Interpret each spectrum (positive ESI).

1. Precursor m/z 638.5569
strong (>30%): 117.0907 [C6H13O2+] 197.2262 [C14H29+] 255.2685 [C17H35O+] 313.3105 [C20H41O2+] 635.5192 636.5227
medium (5-30%): 85.1013 [C6H13+] 127.1491 [C9H19+] 233.1768 [C15H23NO+•] 314.3148
Annotation: The ion is C35H76NO8+. Class: Organooxygen compounds. (p = 0.95). It comes off at 539 s.

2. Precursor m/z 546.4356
strong (>30%): 125.0958 [C8H13O+] 189.1131 [C9H17O4+] 217.1452 [C14H19NO+•] 227.1280 [C12H19O4+] 273.1703 [C14H25O5+] 313.2734 [C19H37O3+] 511.3973 [C30H55O6+]
medium (5-30%): 97.1029 291.1535 314.2766
Annotation: The ion is C30H60NO7+. (p = 1.00). It comes off at 510 s.

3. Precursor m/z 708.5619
strong (>30%): 227.2010 [C14H27O2+] 283.2627 [C18H35O2+]
medium (5-30%): 228.2046 255.2318 [C16H31O2+] 269.2480 [C17H33O2+] 284.2669
Annotation: C38H78NO10+; most likely C38H74O10 as [M+NH4]+. No structure assigned. (p = 0.94). It comes off at 536 s.
Possible structures for C38H74O10 [M+NH4]+ (probability): CCCCCCCCCCCC(=O)OCCOCCOCCOCCOCCOCCOCCOC(=O)CCCCCCCCCCC: 46%; CCCCCCCCCCCCCCCC(=O)OCCOCCOCCOCCOCCOCCOCCOC(=O)CCCCCCC: 3%; none of these: 51%

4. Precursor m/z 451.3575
strong (>30%): 133.1015 [C10H13+] 135.1165 [C10H15+] 163.1493 [C12H19+] 175.1467 187.1487 [C14H19+] 189.1636 [C14H21+] 201.1642 [C15H21+] 203.1814 255.2081 391.3343 [C29H43+]
Annotation: The ion is C31H47O2+. Class: Prenol lipids. (p = 1.00). It comes off at 476 s.

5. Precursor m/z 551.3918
strong (>30%): 551.3925 [C30H56NaO7+ (precursor)]
medium (5-30%): 239.1258 [C11H20NaO4+] 295.1513 [C14H24NaO5+] 313.2727 [C19H37O3+] 549.4156
weak (<5%): 209.1172 [C12H17O3+] 240.1246 280.2611 282.2848 296.1483
Annotation: Ion formula probably C30H56NaO7+. It comes off at 510 s.

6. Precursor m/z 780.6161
strong (>30%): 227.2005 [C14H27O2+] 255.2319 [C16H31O2+]
medium (5-30%): 228.2026 256.2350 283.2648 [C18H35O2+] 780.6131 [C42H86NO11+ (precursor)]
Annotation: C42H86NO11+; most likely C42H82O11 as [M+NH4]+. No structure assigned. Class: Glycerolipids. (p = 0.92). It comes off at 555 s.
Possible structures for C42H82O11 [M+NH4]+ (probability): CCCCCCCCCCCCCC(=O)OCCOCCOCCOCCOCCOCCOCCOCCOC(=O)CCCCCCCCCCC (in silico): 21%; none of these: 79%

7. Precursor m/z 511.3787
strong (>30%): 133.1010 [C10H13+] 147.1174 [C11H15+] 175.1474 [C13H19+] 187.1472 [C14H19+] 189.1641 [C14H21+] 191.1786 [C14H23+] 201.1648 [C15H21+] 203.1805 [C15H23+]
medium (5-30%): 149.1312 391.3406
Annotation: The ion is C33H51O4+. (p = 1.00). It comes off at 476 s.

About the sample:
Species: Homo sapiens
Instrument: maXis
Extract: methanol 100%
Method: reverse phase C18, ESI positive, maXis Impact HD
Material: face skin swab
Clinical group: transplant recipients, chronic illness
Treatment: immunosuppressant therapy after organ transplant
Side: Right
Time: clinic visit
Title: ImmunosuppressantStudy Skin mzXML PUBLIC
